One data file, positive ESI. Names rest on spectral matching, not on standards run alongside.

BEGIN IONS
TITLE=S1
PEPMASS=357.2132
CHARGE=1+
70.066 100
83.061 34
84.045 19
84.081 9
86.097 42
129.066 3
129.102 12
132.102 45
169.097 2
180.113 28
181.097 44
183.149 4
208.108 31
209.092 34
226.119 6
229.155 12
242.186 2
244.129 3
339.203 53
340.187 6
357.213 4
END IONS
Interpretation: Likely formula C16H28N4O5 ([M+H]+, ion C16H29N4O5+). Eluted at 411 s.
Peak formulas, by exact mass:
357.213: C16H29N4O5+ precursor
340.187: C16H26N3O5+ (loss of NH3)
339.203: C16H27N4O4+ (loss of H2O)
229.155: C11H21N2O3+ (loss of C5H8N2O2)
226.119: C10H16N3O3+ (loss of C6H13NO2)
209.092: C10H13N2O3+ (loss of C6H16N2O2)
208.108: C10H14N3O2+ (loss of C6H15NO3)
181.097: C9H13N2O2+ (loss of C7H16N2O3)
180.113: C9H14N3O+ (loss of C7H15NO4)
132.102: C6H14NO2+
129.102: C6H13N2O+
86.097: C5H12N+
84.081: C5H10N+
84.045: C4H6NO+
83.061: C4H7N2+
70.066: C4H8N+

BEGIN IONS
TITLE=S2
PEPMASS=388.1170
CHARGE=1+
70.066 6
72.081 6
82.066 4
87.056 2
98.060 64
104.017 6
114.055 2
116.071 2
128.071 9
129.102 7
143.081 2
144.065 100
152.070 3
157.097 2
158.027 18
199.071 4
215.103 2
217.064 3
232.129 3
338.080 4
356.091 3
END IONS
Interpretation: Likely formula C15H21N3O7S ([M+H]+, ion C15H22N3O7S+). Eluted at 449 s.
Peak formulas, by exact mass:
338.080: C14H16N3O5S+ (loss of CH6O2)
158.027: C6H8NO2S+
144.065: C6H10NO3+
129.102: C6H13N2O+
128.071: C6H10NO2+
104.017: C3H6NOS+
98.060: C5H8NO+
72.081: C4H10N+
70.066: C4H8N+

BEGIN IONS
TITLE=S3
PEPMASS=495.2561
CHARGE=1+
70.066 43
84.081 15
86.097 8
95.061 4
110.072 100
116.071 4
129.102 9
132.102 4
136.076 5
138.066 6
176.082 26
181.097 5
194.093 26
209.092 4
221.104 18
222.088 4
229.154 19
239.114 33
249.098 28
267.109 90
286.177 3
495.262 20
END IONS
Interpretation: Likely formula C22H34N6O7 ([M+H]+, ion C22H35N6O7+). Likely class: Polypeptides. Eluted at 433 s.
Peak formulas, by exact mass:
495.262: C22H35N6O7+ precursor
267.109: C11H15N4O4+
229.154: C11H21N2O3+
222.088: C10H12N3O3+
221.104: C10H13N4O2+
194.093: C9H12N3O2+
181.097: C9H13N2O2+
176.082: C9H10N3O+
138.066: C6H8N3O+
136.076: C8H10NO+
132.102: C6H14NO2+
129.102: C6H13N2O+
110.072: C5H8N3+
86.097: C5H12N+
84.081: C5H10N+
70.066: C4H8N+

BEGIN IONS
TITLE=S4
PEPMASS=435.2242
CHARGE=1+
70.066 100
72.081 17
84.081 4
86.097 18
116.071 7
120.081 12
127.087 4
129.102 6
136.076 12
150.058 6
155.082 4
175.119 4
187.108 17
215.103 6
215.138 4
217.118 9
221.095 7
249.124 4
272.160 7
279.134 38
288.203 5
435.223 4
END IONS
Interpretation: Likely formula C21H30N4O6 ([M+H]+, ion C21H31N4O6+). Eluted at 465 s.
Peak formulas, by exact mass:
435.223: C21H31N4O6+ precursor
279.134: C14H19N2O4+ (loss of C7H12N2O2)
272.160: C12H22N3O4+ (loss of C9H9NO2)
217.118: C9H17N2O4+
215.103: C9H15N2O4+
187.108: C8H15N2O3+
136.076: C8H10NO+
129.102: C6H13N2O+
127.087: C6H11N2O+
120.081: C8H10N+
116.071: C5H10NO2+
86.097: C5H12N+
72.081: C4H10N+
70.066: C4H8N+

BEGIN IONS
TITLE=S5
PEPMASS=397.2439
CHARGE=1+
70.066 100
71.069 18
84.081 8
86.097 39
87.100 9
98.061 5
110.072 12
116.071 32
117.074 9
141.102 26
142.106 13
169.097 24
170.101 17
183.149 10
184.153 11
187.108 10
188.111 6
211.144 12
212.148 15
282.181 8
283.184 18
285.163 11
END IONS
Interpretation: Likely formula C19H32N4O5 ([M+H]+, ion C19H33N4O5+). Likely class: Polypeptides. Eluted at 462 s.
Peak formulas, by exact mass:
282.181: C14H24N3O3+ (loss of C5H9NO2)
211.144: C11H19N2O2+ (loss of C8H14N2O3)
187.108: C8H15N2O3+
183.149: C10H19N2O+
169.097: C8H13N2O2+
141.102: C7H13N2O+
116.071: C5H10NO2+
110.072: C5H8N3+
98.061: C5H8NO+
86.097: C5H12N+
84.081: C5H10N+
70.066: C4H8N+

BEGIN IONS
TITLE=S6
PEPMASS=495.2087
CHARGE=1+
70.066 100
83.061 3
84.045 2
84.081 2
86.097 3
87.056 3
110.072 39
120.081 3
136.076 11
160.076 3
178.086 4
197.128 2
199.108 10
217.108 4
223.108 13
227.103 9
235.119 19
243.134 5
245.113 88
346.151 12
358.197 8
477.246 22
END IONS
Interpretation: Likely formula C22H30N4O9 ([M+H]+, ion C22H31N4O9+). Eluted at 447 s.
Structure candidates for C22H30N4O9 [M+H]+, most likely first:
NC(Cc1ccc(O)cc1)C(=O)NC(CO)C(=O)N1CCCC1C(=O)NC(CCC(=O)O)C(=O)O (in silico): 0.07
NC(CO)C(=O)NC(Cc1ccc(O)cc1)C(=O)N1CCCC1C(=O)NC(CCC(=O)O)C(=O)O (in silico): 0.04
not listed: 0.89
Peak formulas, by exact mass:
358.197: C16H28N3O6+ (loss of C6H3NO3)
346.151: C15H24NO8+ (loss of C7H7N3O)
245.113: C10H17N2O5+
243.134: C11H19N2O4+
227.103: C10H15N2O4+
223.108: C11H15N2O3+
199.108: C9H15N2O3+
136.076: C8H10NO+
110.072: C5H8N3+
70.066: C4H8N+

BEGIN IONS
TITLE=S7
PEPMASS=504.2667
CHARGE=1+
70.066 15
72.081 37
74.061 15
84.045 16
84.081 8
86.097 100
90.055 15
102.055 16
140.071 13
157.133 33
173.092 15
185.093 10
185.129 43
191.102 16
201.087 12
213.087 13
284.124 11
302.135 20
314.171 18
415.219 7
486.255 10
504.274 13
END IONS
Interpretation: Likely formula C21H37N5O9 ([M+H]+, ion C21H38N5O9+). Eluted at 432 s.
Peak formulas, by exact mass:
486.255: C21H36N5O8+ (loss of H2O)
415.219: C18H31N4O7+ (loss of C3H7NO2)
314.171: C14H24N3O5+ (loss of C7H14N2O4)
302.135: C12H20N3O6+
284.124: C12H18N3O5+
213.087: C9H13N2O4+
201.087: C8H13N2O4+
191.102: C7H15N2O4+
185.129: C9H17N2O2+
185.093: C8H13N2O3+
173.092: C7H13N2O3+
157.133: C8H17N2O+
140.071: C7H10NO2+
102.055: C4H8NO2+
90.055: C3H8NO2+
86.097: C5H12N+
84.081: C5H10N+
84.045: C4H6NO+
74.061: C3H8NO+
72.081: C4H10N+
70.066: C4H8N+

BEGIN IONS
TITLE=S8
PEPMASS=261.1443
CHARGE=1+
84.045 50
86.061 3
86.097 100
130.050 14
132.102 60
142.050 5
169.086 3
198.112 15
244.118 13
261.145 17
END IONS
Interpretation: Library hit: gamma-Glutamylleucine; C11H20N2O5; [M+H]+; CC(C)CC(NC(=O)CCC(N)C(=O)O)C(=O)O. Regioisomers cannot be ruled out by MS2. Eluted at 470 s.
Peak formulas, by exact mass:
261.145: C11H21N2O5+ precursor
244.118: C11H18NO5+ (loss of NH3)
198.112: C10H16NO3+ (loss of CH5NO2)
169.086: C9H13O3+ (loss of C2H8N2O2)
142.050: C6H8NO3+ (loss of C5H13NO2)
132.102: C6H14NO2+ (loss of C5H7NO3)
130.050: C5H8NO3+ (loss of C6H13NO2)
86.097: C5H12N+ (loss of C6H9NO5)
86.061: C4H8NO+ (loss of C7H13NO4)
84.045: C4H6NO+ (loss of C7H15NO4)

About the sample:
Source: Streptomyces clavuligerus
Instrument: Q Exactive
Run details: genotype: nocE overexpression; extract: methanol
Study: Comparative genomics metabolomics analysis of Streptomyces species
